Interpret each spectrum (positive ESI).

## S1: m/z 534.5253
252.269 <13> (C17H34N+) / 264.269 <100> (C18H34N+) / 282.280 <19> (C18H36NO+) / 504.515 <6> (C34H66NO+) / 516.516 <18> (C35H66NO+) / 534.526 <96> (C35H68NO2+ (precursor))
Best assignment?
The ion is C35H68NO2+. Likely class: Sphingolipids. (p = 1.00). Retention time: 425 s.

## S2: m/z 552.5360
252.269 <27> (C17H34N+) / 264.268 <100> (C18H34N+) / 270.280 <7> (C17H36NO+) / 282.280 <39> (C18H36NO+) / 504.515 <14> (C34H66NO+) / 516.515 <42> (C35H66NO+) / 534.524 <89> (C35H68NO2+) / 552.535 <27> (C35H70NO3+ (precursor))
Which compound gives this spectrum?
Cer 18:1;O2/17:0, C35H69NO3, [M+H]+; ceramide by its class-specific fragments. Retention time: 425 s.

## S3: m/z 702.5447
279.268 <2> (C19H35O+) / 313.274 <10> (C19H37O3+) / 339.290 <48> (C21H39O3+) / 364.262 <23> / 390.277 <6> (C20H41NO4P+) / 462.300 <3> (C23H45NO6P+) / 561.526 <17> (C37H69O3+) / 684.531 <2> (C39H75NO6P+) / 702.546 <100> (C39H77NO7P+ (precursor))
Identity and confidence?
Ion C39H77NO7P+, likely [M+H]+ of C39H76NO7P; structure open. Likely class: Glycerophospholipids. (p = 1.00). Retention time: 428 s.

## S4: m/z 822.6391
184.073 <14> (C5H15NO4P+) / 185.077 <1> / 763.606 <2> / 764.609 <18> (C46H85O6P+•) / 822.638 <100> (C48H89NO7P+ (precursor))
What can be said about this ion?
Level 3: PC O-40:5 | C48H88NO7P | [M+H]+. Retention time: 431 s.

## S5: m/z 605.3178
213.164 <5> (C16H21+) / 215.143 <10> (C15H19O+) / 223.052 <17> (C11H12O3P+) / 241.063 <6> / 243.175 <6> (C17H23O+) / 271.206 <26> (C19H27O+) / 279.115 <40> / 297.126 <11> / 335.178 <42> (C19H28O3P+) / 343.087 <8> / 361.098 <5> / 493.193 <10> / 549.255 <15> / 605.316 <100> (C33H51O6P2+ (precursor))
Which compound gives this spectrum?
[M+H]+ of C33H50O6P2. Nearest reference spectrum Bis (2,4-di-tert-butylphenyl) pentaerythritol diphosphite, CC(C)(C)c1ccc(OP2OCC3(CO2)COP(Oc2ccc(C(C)(C)C)cc2C(C)(C)C)OC3)c(C(C)(C)C)c1; the fit is partial, so an isomer is as likely. Retention time: 433 s.

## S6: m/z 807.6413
184.073 <1> / 579.535 <2> / 624.568 <13> / 720.557 <2> / 748.562 <21> (C42H80NNaO6P+) / 807.635 <100> (C45H89N2NaO6P+ (precursor))
What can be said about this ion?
Lipid SM 40:2;O2 (C45H89N2O6P, [M+Na]+); chains and positions are not fixed. (p = 0.99). Retention time: 434 s.

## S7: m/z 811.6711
125.000 <3> (C2H6O4P+) / 184.073 <43> (C5H15NO4P+) / 184.963 <2> / 793.662 <12> (C47H90N2O5P+) / 809.083 <6> / 811.670 <100> (C47H92N2O6P+ (precursor))
What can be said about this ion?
sphingomyelin; SM 42:3;O2; C47H91N2O6P; [M+H]+. Retention time: 436 s.

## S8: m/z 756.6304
184.073 <6> / 236.237 <19> (C16H30N+) / 264.267 <6> (C18H34N+) / 558.562 <12> (C38H72NO+) / 576.574 <42> (C38H74NO2+) / 594.582 <6> (C38H76NO3+) / 615.566 <15> / 738.625 <100> (C44H84NO7+)
Identity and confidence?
Ion C44H86NO8+, likely [M+H]+ of C44H85NO8; structure open. Likely class: Sphingolipids. (p = 0.99). Retention time: 443 s.

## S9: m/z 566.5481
236.236 <13> / 264.269 <38> (C18H34N+) / 282.281 <6> / 530.533 <10> / 548.539 <100> (C36H70NO2+) / 566.552 <23> (C36H72NO3+ (precursor))
What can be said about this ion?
C36H71NO3, seen as [M+H]+: Cer 36:1;O2. (ceramide). Retention time: 445 s.

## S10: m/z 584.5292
285.243 <9> (C17H33O3+) / 311.261 <17> (C22H33N+•) / 313.272 <22> (C19H37O3+) / 339.290 <8> (C21H39O3+) / 549.489 <100> (C35H65O4+) / 567.493 <7> / 584.526 <30> (C35H70NO5+ (precursor))
What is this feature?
Ion C35H70NO5+, likely [M+NH4]+ of C35H66O5; structure open. Likely class: Glycerolipids. (p = 1.00). Retention time: 448 s.

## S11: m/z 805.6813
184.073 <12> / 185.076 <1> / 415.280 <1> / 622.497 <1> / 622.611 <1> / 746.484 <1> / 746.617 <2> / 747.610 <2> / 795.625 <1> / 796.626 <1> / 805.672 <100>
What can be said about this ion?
No annotation. Retention time: 449 s.

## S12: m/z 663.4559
383.141 <5> (C22H24O4P+) / 439.204 <13> (C26H32O4P+) / 495.267 <41> (C30H40O4P+) / 551.330 <46> (C34H48O4P+) / 607.393 <59> (C38H56O4P+) / 663.454 <100> (C42H64O4P+ (precursor))
What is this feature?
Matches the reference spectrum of Tris(2,4-di-tert-butylphenyl)phosphate. Formula C42H63O4P, ion [M+H]+, structure CC(C)(C)c1ccc(OP(=O)(Oc2ccc(C(C)(C)C)cc2C(C)(C)C)Oc2ccc(C(C)(C)C)cc2C(C)(C)C)c(C(C)(C)C)c1. Belongs to Organic acids and derivatives > Organic phosphoric acids and derivatives. Retention time: 451 s.

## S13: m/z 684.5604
269.231 <3> / 293.225 <3> (C22H29+) / 311.239 <7> / 339.288 <68> (C21H39O3+) / 385.272 <11> (C25H37O3+) / 610.407 <3> / 611.409 <7> / 649.518 <10> (C43H69O4+) / 667.470 <23> / 667.519 <4> / 667.542 <8> / 684.557 <100> (C43H74NO5+ (precursor))
Best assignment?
[M+NH4]+ of DG 18:1_22:6, C43H70O5 (rule-based lipid annotation). Retention time: 451 s.

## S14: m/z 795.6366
612.571 <12> / 736.563 <23> (C41H80NNaO6P+) / 795.635 <100> (C44H89N2NaO6P+ (precursor))
What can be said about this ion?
Ion C44H89N2NaO6P+, likely [M+Na]+ of C44H89N2O6P; structure open. Likely class: Sphingolipids. (p = 0.95). Retention time: 451 s.

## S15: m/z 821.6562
638.585 <12> / 762.579 <22> (C43H82NNaO6P+) / 763.609 <1> / 821.651 <100> (C46H91N2NaO6P+ (precursor))
Which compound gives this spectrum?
Ion C46H91N2NaO6P+, likely [M+Na]+ of C46H91N2O6P; structure open. Likely class: Sphingolipids. (p = 0.99). Retention time: 452 s.

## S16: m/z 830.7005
184.072 <70> (C5H15NO4P+) / 185.076 <8> / 647.493 <5> / 668.627 <5> / 772.620 <100> (C44H87NO7P+) / 812.666 <5>
Annotation?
ether phosphatidylcholine; PC O-40:1; C48H96NO7P; [M+H]+. Retention time: 454 s.

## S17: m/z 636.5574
337.275 <64> (C21H37O3+) / 339.290 <71> (C21H39O3+) / 601.521 <100> (C39H69O4+) / 619.532 <31> (C39H71O5+) / 636.558 <42> (C39H74NO5+ (precursor))
What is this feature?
diacylglycerol; DG 18:1_18:2; C39H70O5; [M+NH4]+. Retention time: 458 s.

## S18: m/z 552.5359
252.271 <4> / 264.269 <75> (C18H34N+) / 282.279 <28> (C18H36NO+) / 494.228 <3> / 494.250 <5> / 516.513 <3> (C35H66NO+) / 534.526 <47> (C35H68NO2+) / 535.531 <3> / 535.557 <4> / 552.533 <100> (C35H70NO3+ (precursor))
Identity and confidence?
Fragments are those of a ceramide. Mass fits Cer 18:1;O2/17:0, C35H69NO3, as [M+H]+. Retention time: 468 s.

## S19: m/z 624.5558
325.273 <31> (C20H37O3+) / 327.287 <22> (C20H39O3+) / 337.274 <18> (C21H37O3+) / 339.289 <35> (C21H39O3+) / 589.520 <100> (C38H69O4+) / 607.531 <12> (C38H71O5+) / 624.559 <84> (C38H74NO5+ (precursor))
What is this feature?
Level 3: DG 35:2 | C38H70O5 | [M+NH4]+. Retention time: 469 s.

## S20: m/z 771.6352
184.072 <17> (C5H15NO4P+) / 612.611 <32> / 630.621 <100> / 753.631 <8>
What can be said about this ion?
The ion is C44H88N2O6P+. Likely class: Organic phosphoric acids and derivatives. (p = 0.99). Retention time: 469 s.

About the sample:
Organism or sample type: Homo sapiens
Study design: Plasma from bariatric weight loss clinic patients with different glycemic status (normoglycemic, pre-diabetic, diabetic) and with or without neuropathy was profiled by untargeted metabolomics. The design allows comparing glycemic groups and neuropathy status.
Clinical group: diabetic
Method: reversed-phase LC-MS positive mode QTOF
Neuropathy: present
Material: plasma
Dataset: Metabolomics Workbench ST000743 - GNPS - Metabolomics of bariatric weight loss
